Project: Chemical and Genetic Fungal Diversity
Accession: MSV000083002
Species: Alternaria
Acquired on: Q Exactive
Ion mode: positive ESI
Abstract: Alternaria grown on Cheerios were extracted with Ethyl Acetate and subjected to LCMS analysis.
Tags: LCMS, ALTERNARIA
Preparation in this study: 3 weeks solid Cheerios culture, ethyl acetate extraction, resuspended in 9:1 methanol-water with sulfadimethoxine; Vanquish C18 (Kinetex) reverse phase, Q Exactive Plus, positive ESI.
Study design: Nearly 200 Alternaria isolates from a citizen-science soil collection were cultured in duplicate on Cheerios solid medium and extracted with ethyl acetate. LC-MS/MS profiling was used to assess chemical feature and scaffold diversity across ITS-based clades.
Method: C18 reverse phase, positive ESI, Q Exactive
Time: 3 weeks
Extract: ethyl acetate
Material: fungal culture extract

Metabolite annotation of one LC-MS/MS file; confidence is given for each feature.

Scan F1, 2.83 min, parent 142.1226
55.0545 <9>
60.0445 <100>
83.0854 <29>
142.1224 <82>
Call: C8H16NO+; most likely C8H15NO as [M+H]+. No structure assigned. Estimated probability 0.93.
Peak assignments: 55.0545 = C4H7+; 60.0445 = C2H6NO+; 83.0854 = C6H11+; 142.1224 = C8H16NO+ precursor
Possible structures for C8H15NO [M+H]+ (probability): N-Cyclohexylacetamide, CC(=O)NC1CCCCC1 47%; other 53%

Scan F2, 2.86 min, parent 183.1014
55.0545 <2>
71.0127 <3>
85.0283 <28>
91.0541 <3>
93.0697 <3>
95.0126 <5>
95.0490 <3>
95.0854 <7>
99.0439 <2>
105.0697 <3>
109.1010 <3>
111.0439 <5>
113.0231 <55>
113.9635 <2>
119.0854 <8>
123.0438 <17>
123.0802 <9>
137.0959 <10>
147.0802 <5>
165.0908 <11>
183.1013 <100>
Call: The ion is C10H15O3+. Estimated probability 1.00.
Peak assignments: 55.0545 = C4H7+; 71.0127 = C3H3O2+; 85.0283 = C4H5O2+; 91.0541 = C7H7+; 93.0697 = C7H9+; 95.0126 = C5H3O2+; 95.0490 = C6H7O+; 95.0854 = C7H11+; 99.0439 = C5H7O2+; 105.0697 = C8H9+; 109.1010 = C8H13+; 111.0439 = C6H7O2+; 113.0231 = C5H5O3+; 119.0854 = C9H11+; 123.0438 = C7H7O2+; 123.0802 = C8H11O+; 137.0959 = C9H13O+; 147.0802 = C10H11O+; 165.0908 = C10H13O2+; 183.1013 = C10H15O3+ precursor

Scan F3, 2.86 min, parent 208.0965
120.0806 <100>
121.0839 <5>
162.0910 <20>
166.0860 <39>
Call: N-acetylphenylalanine, C11H13NO3, [M+H]+, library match (level 2). SMILES C(C)(=O)NC(Cc1ccccc1)C(=O)O.
Peak assignments: 120.0806 = C8H10N+ phenylalanine immonium; 162.0910 = C10H12NO+; 166.0860 = C9H12NO2+

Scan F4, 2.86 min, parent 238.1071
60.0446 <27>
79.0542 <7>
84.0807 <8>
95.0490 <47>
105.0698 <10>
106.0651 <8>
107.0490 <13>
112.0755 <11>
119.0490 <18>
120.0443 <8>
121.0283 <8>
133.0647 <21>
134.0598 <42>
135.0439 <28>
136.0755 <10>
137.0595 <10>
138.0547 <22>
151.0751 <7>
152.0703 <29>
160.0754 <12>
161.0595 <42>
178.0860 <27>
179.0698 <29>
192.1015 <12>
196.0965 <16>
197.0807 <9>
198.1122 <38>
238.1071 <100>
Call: The ion is C12H16NO4+. Estimated probability 0.99.
Peak assignments: 60.0446 = C2H6NO+; 79.0542 = C6H7+; 84.0807 = C5H10N+; 95.0490 = C6H7O+; 105.0698 = C8H9+; 106.0651 = C7H8N+; 107.0490 = C7H7O+; 112.0755 = C6H10NO+; 119.0490 = C8H7O+; 120.0443 = C7H6NO+; 121.0283 = C7H5O2+; 133.0647 = C9H9O+; 134.0598 = C8H8NO+; 135.0439 = C8H7O2+; 136.0755 = C8H10NO+; 137.0595 = C8H9O2+; 138.0547 = C7H8NO2+; 151.0751 = C9H11O2+; 152.0703 = C8H10NO2+; 160.0754 = C10H10NO+; 161.0595 = C10H9O2+; 178.0860 = C10H12NO2+; 179.0698 = C10H11O3+; 192.1015 = C11H14NO2+; 196.0965 = C10H14NO3+; 197.0807 = C10H13O4+; 238.1071 = C12H16NO4+ precursor

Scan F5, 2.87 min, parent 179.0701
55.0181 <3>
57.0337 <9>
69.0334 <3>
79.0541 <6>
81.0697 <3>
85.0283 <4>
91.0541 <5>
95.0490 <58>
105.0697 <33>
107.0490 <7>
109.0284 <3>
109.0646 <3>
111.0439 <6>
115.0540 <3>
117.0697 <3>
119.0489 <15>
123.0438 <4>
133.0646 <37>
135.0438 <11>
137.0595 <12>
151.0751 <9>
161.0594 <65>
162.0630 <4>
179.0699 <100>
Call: The ion is C10H11O3+. Estimated probability 1.00.
Peak assignments: 55.0181 = C3H3O+; 57.0337 = C3H5O+; 69.0334 = C4H5O+; 79.0541 = C6H7+; 81.0697 = C6H9+; 85.0283 = C4H5O2+; 91.0541 = C7H7+; 95.0490 = C6H7O+; 105.0697 = C8H9+; 107.0490 = C7H7O+; 109.0284 = C6H5O2+; 109.0646 = C7H9O+; 111.0439 = C6H7O2+; 115.0540 = C9H7+; 117.0697 = C9H9+; 119.0489 = C8H7O+; 123.0438 = C7H7O2+; 133.0646 = C9H9O+; 135.0438 = C8H7O2+; 137.0595 = C8H9O2+; 151.0751 = C9H11O2+; 161.0594 = C10H9O2+; 179.0699 = C10H11O3+ precursor

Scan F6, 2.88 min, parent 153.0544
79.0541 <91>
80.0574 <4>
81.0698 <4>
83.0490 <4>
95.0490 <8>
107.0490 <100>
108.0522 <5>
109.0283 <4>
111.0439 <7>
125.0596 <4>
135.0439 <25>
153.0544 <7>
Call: The ion is C8H9O3+. Estimated probability 1.00.
Peak assignments: 79.0541 = C6H7+; 81.0698 = C6H9+; 83.0490 = C5H7O+; 95.0490 = C6H7O+; 107.0490 = C7H7O+; 109.0283 = C6H5O2+; 111.0439 = C6H7O2+; 125.0596 = C7H9O2+; 135.0439 = C8H7O2+; 153.0544 = C8H9O3+ precursor

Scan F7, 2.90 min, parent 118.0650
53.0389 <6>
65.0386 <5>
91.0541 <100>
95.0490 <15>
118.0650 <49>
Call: The ion is C8H8N+. Estimated probability 1.00.
Peak assignments: 53.0389 = C4H5+; 65.0386 = C5H5+; 91.0541 = C7H7+; 118.0650 = C8H8N+ precursor

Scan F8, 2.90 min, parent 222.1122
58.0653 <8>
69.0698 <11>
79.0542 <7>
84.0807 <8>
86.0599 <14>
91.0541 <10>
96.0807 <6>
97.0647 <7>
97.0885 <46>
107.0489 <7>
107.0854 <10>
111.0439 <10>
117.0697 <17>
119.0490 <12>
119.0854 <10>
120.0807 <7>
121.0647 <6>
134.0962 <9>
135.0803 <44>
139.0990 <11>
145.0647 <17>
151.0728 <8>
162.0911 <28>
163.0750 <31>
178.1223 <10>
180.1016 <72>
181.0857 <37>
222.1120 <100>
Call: The ion is C12H16NO3+. Estimated probability 0.98.
Peak assignments: 58.0653 = C3H8N+; 69.0698 = C5H9+; 79.0542 = C6H7+; 84.0807 = C5H10N+; 86.0599 = C4H8NO+; 91.0541 = C7H7+; 96.0807 = C6H10N+; 97.0647 = C6H9O+; 107.0489 = C7H7O+; 107.0854 = C8H11+; 111.0439 = C6H7O2+; 117.0697 = C9H9+; 119.0490 = C8H7O+; 119.0854 = C9H11+; 120.0807 = C8H10N+; 121.0647 = C8H9O+; 134.0962 = C9H12N+; 135.0803 = C9H11O+; 145.0647 = C10H9O+; 162.0911 = C10H12NO+; 163.0750 = C10H11O2+; 178.1223 = C11H16NO+; 180.1016 = C10H14NO2+; 181.0857 = C10H13O3+; 222.1120 = C12H16NO3+ precursor

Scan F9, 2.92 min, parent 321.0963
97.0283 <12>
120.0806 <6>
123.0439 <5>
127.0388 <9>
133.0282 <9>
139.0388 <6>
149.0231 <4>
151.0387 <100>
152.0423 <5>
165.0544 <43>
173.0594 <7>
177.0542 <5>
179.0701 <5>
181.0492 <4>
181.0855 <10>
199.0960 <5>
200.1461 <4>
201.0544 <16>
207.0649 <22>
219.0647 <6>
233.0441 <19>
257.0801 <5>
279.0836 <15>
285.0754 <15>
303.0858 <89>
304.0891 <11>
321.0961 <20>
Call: The ion is C16H17O7+. Estimated probability 1.00.
Peak assignments: 97.0283 = C5H5O2+; 123.0439 = C7H7O2+; 127.0388 = C6H7O3+; 133.0282 = C8H5O2+; 139.0388 = C7H7O3+; 149.0231 = C8H5O3+; 151.0387 = C8H7O3+; 165.0544 = C9H9O3+; 173.0594 = C11H9O2+; 177.0542 = C10H9O3+; 179.0701 = C10H11O3+; 181.0492 = C9H9O4+; 181.0855 = C10H13O3+; 201.0544 = C12H9O3+; 207.0649 = C11H11O4+; 219.0647 = C12H11O4+; 233.0441 = C12H9O5+; 257.0801 = C15H13O4+; 285.0754 = C16H13O5+; 303.0858 = C16H15O6+; 321.0961 = C16H17O7+ precursor

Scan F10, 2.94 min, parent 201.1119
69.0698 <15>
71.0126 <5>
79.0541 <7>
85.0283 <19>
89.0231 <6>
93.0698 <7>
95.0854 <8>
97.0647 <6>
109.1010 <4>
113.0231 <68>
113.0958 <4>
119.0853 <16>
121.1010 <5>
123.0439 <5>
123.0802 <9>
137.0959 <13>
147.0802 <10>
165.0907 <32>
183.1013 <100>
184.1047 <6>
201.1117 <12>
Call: The ion is C10H17O4+. Estimated probability 1.00.
Peak assignments: 69.0698 = C5H9+; 71.0126 = C3H3O2+; 79.0541 = C6H7+; 85.0283 = C4H5O2+; 89.0231 = C3H5O3+; 93.0698 = C7H9+; 95.0854 = C7H11+; 97.0647 = C6H9O+; 109.1010 = C8H13+; 113.0231 = C5H5O3+; 113.0958 = C7H13O+; 119.0853 = C9H11+; 121.1010 = C9H13+; 123.0439 = C7H7O2+; 123.0802 = C8H11O+; 137.0959 = C9H13O+; 147.0802 = C10H11O+; 165.0907 = C10H13O2+; 183.1013 = C10H15O3+; 201.1117 = C10H17O4+ precursor

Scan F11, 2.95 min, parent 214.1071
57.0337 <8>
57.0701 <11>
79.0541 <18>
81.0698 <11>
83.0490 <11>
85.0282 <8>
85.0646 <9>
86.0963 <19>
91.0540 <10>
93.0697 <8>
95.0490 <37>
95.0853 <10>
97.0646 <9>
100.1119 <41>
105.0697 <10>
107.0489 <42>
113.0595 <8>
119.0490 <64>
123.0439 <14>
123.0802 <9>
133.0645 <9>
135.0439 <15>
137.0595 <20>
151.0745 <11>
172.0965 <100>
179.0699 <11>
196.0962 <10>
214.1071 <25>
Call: The ion is C10H16NO4+. Estimated probability 1.00.
Peak assignments: 57.0337 = C3H5O+; 57.0701 = C4H9+; 79.0541 = C6H7+; 81.0698 = C6H9+; 83.0490 = C5H7O+; 85.0282 = C4H5O2+; 85.0646 = C5H9O+; 91.0540 = C7H7+; 93.0697 = C7H9+; 95.0490 = C6H7O+; 95.0853 = C7H11+; 97.0646 = C6H9O+; 105.0697 = C8H9+; 107.0489 = C7H7O+; 113.0595 = C6H9O2+; 119.0490 = C8H7O+; 123.0439 = C7H7O2+; 123.0802 = C8H11O+; 133.0645 = C9H9O+; 135.0439 = C8H7O2+; 137.0595 = C8H9O2+; 151.0745 = C9H11O2+; 172.0965 = C8H14NO3+; 179.0699 = C10H11O3+; 196.0962 = C10H14NO3+; 214.1071 = C10H16NO4+ precursor

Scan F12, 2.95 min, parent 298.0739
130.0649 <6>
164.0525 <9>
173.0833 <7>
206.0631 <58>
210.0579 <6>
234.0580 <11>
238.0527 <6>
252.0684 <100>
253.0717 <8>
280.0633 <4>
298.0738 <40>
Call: C13H16NO5S+; most likely C13H15NO5S as [M+H]+. No structure assigned. Estimated probability 0.91.
Peak assignments: 130.0649 = C9H8N+; 164.0525 = C9H10NS+; 206.0631 = C11H12NOS+; 210.0579 = C10H12NO2S+; 234.0580 = C12H12NO2S+; 238.0527 = C11H12NO3S+; 252.0684 = C12H14NO3S+; 280.0633 = C13H14NO4S+; 298.0738 = C13H16NO5S+ precursor

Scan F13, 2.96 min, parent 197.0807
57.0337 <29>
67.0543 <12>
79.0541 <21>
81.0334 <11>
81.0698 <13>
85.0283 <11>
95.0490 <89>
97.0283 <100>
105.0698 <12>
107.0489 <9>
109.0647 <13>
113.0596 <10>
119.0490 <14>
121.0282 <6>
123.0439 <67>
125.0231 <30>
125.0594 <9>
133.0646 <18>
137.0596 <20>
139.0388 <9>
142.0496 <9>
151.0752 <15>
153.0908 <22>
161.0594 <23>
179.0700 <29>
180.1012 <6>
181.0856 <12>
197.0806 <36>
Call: The ion is C10H13O4+. Estimated probability 1.00.
Peak assignments: 57.0337 = C3H5O+; 67.0543 = C5H7+; 79.0541 = C6H7+; 81.0334 = C5H5O+; 81.0698 = C6H9+; 85.0283 = C4H5O2+; 95.0490 = C6H7O+; 97.0283 = C5H5O2+; 105.0698 = C8H9+; 107.0489 = C7H7O+; 109.0647 = C7H9O+; 113.0596 = C6H9O2+; 119.0490 = C8H7O+; 121.0282 = C7H5O2+; 123.0439 = C7H7O2+; 125.0231 = C6H5O3+; 125.0594 = C7H9O2+; 133.0646 = C9H9O+; 137.0596 = C8H9O2+; 139.0388 = C7H7O3+; 151.0752 = C9H11O2+; 153.0908 = C9H13O2+; 161.0594 = C10H9O2+; 179.0700 = C10H11O3+; 197.0806 = C10H13O4+ precursor

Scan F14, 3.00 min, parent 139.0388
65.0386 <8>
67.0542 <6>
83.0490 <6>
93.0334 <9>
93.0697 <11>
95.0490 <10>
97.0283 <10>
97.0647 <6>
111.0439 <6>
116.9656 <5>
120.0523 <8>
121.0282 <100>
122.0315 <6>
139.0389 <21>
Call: The ion is C7H7O3+. Estimated probability 1.00.
Peak assignments: 65.0386 = C5H5+; 67.0542 = C5H7+; 83.0490 = C5H7O+; 93.0334 = C6H5O+; 95.0490 = C6H7O+; 97.0283 = C5H5O2+; 111.0439 = C6H7O2+; 121.0282 = C7H5O2+; 139.0389 = C7H7O3+ precursor

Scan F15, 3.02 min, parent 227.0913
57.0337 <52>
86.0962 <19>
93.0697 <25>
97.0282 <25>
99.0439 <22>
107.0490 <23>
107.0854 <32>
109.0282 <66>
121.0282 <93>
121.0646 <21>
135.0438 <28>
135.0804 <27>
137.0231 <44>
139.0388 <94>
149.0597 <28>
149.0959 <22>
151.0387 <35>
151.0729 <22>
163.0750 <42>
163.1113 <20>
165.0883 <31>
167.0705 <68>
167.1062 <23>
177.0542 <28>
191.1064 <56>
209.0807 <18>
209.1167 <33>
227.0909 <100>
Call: Formula C11H14O5 ([M+H]+), rings plus double bonds: 5. No structure assigned.
Peak assignments: 57.0337 = C3H5O+; 93.0697 = C7H9+; 97.0282 = C5H5O2+; 99.0439 = C5H7O2+; 107.0490 = C7H7O+; 107.0854 = C8H11+; 109.0282 = C6H5O2+; 121.0282 = C7H5O2+; 121.0646 = C8H9O+; 135.0438 = C8H7O2+; 135.0804 = C9H11O+; 137.0231 = C7H5O3+; 139.0388 = C7H7O3+; 149.0597 = C9H9O2+; 149.0959 = C10H13O+; 151.0387 = C8H7O3+; 163.0750 = C10H11O2+; 167.0705 = C9H11O3+; 177.0542 = C10H9O3+; 209.0807 = C11H13O4+; 227.0909 = C11H15O5+ precursor

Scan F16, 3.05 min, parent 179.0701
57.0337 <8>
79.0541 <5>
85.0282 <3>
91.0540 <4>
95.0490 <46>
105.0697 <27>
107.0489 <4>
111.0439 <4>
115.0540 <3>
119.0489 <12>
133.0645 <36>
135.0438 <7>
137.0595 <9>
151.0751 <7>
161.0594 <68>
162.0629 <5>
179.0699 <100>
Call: The ion is C10H11O3+. Estimated probability 1.00.
Peak assignments: 57.0337 = C3H5O+; 79.0541 = C6H7+; 85.0282 = C4H5O2+; 91.0540 = C7H7+; 95.0490 = C6H7O+; 105.0697 = C8H9+; 107.0489 = C7H7O+; 111.0439 = C6H7O2+; 115.0540 = C9H7+; 119.0489 = C8H7O+; 133.0645 = C9H9O+; 135.0438 = C8H7O2+; 137.0595 = C8H9O2+; 151.0751 = C9H11O2+; 161.0594 = C10H9O2+; 179.0699 = C10H11O3+ precursor

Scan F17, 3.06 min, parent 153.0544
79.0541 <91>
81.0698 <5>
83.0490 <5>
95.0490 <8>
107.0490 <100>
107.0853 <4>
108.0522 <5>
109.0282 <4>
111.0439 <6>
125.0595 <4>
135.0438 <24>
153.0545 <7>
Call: The ion is C8H9O3+. Estimated probability 1.00.
Peak assignments: 79.0541 = C6H7+; 81.0698 = C6H9+; 83.0490 = C5H7O+; 95.0490 = C6H7O+; 107.0490 = C7H7O+; 109.0282 = C6H5O2+; 111.0439 = C6H7O2+; 125.0595 = C7H9O2+; 135.0438 = C8H7O2+; 153.0545 = C8H9O3+ precursor

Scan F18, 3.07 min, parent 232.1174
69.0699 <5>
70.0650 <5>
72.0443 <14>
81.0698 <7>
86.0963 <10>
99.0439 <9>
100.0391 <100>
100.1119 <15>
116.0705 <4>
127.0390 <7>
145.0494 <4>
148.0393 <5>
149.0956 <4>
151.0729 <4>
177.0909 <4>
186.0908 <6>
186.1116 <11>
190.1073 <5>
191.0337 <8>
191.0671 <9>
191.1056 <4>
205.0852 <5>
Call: C10H18NO5+; most likely C10H17NO5 as [M+H]+. No structure assigned. Estimated probability 0.95.
Peak assignments: 69.0699 = C5H9+; 70.0650 = C4H8N+; 72.0443 = C3H6NO+; 81.0698 = C6H9+; 86.0963 = C5H12N+; 99.0439 = C5H7O2+; 100.0391 = C4H6NO2+; 100.1119 = C6H14N+; 116.0705 = C5H10NO2+; 127.0390 = C6H7O3+; 145.0494 = C6H9O4+; 148.0393 = C8H6NO2+; 186.1116 = C9H16NO3+; 190.1073 = C8H16NO4+

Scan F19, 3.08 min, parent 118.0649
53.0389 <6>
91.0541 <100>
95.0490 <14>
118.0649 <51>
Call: The ion is C8H8N+. Estimated probability 1.00.
Peak assignments: 53.0389 = C4H5+; 91.0541 = C7H7+; 118.0649 = C8H8N+ precursor

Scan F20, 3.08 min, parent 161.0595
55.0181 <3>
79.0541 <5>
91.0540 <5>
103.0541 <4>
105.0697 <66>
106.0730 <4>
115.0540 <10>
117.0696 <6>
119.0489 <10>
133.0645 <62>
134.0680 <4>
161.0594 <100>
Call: The ion is C10H9O2+. Estimated probability 1.00. Co-elutes with F16, which gives this ion as a fragment: possibly formed in the source.
Peak assignments: 55.0181 = C3H3O+; 79.0541 = C6H7+; 91.0540 = C7H7+; 103.0541 = C8H7+; 105.0697 = C8H9+; 115.0540 = C9H7+; 117.0696 = C9H9+; 119.0489 = C8H7O+; 133.0645 = C9H9O+; 161.0594 = C10H9O2+ precursor

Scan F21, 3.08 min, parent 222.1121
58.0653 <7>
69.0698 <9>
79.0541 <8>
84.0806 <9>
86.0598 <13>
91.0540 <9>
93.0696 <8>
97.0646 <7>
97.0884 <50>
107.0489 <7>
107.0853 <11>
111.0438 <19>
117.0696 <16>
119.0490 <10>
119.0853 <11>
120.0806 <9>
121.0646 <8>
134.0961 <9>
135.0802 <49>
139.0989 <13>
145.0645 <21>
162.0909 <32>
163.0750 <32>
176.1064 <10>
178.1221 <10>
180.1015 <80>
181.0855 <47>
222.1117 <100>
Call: The ion is C12H16NO3+. Estimated probability 0.98.
Peak assignments: 58.0653 = C3H8N+; 69.0698 = C5H9+; 79.0541 = C6H7+; 84.0806 = C5H10N+; 86.0598 = C4H8NO+; 91.0540 = C7H7+; 93.0696 = C7H9+; 97.0646 = C6H9O+; 107.0489 = C7H7O+; 107.0853 = C8H11+; 111.0438 = C6H7O2+; 117.0696 = C9H9+; 119.0490 = C8H7O+; 119.0853 = C9H11+; 120.0806 = C8H10N+; 121.0646 = C8H9O+; 134.0961 = C9H12N+; 135.0802 = C9H11O+; 145.0645 = C10H9O+; 162.0909 = C10H12NO+; 163.0750 = C10H11O2+; 176.1064 = C11H14NO+; 178.1221 = C11H16NO+; 180.1015 = C10H14NO2+; 181.0855 = C10H13O3+; 222.1117 = C12H16NO3+ precursor

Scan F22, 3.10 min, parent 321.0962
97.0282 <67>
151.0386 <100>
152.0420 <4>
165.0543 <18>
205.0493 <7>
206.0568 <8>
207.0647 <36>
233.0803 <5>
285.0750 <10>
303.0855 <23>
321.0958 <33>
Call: The ion is C16H17O7+. Estimated probability 0.99.
Peak assignments: 97.0282 = C5H5O2+; 151.0386 = C8H7O3+; 165.0543 = C9H9O3+; 205.0493 = C11H9O4+; 207.0647 = C11H11O4+; 233.0803 = C13H13O4+; 285.0750 = C16H13O5+; 303.0855 = C16H15O6+; 321.0958 = C16H17O7+ precursor
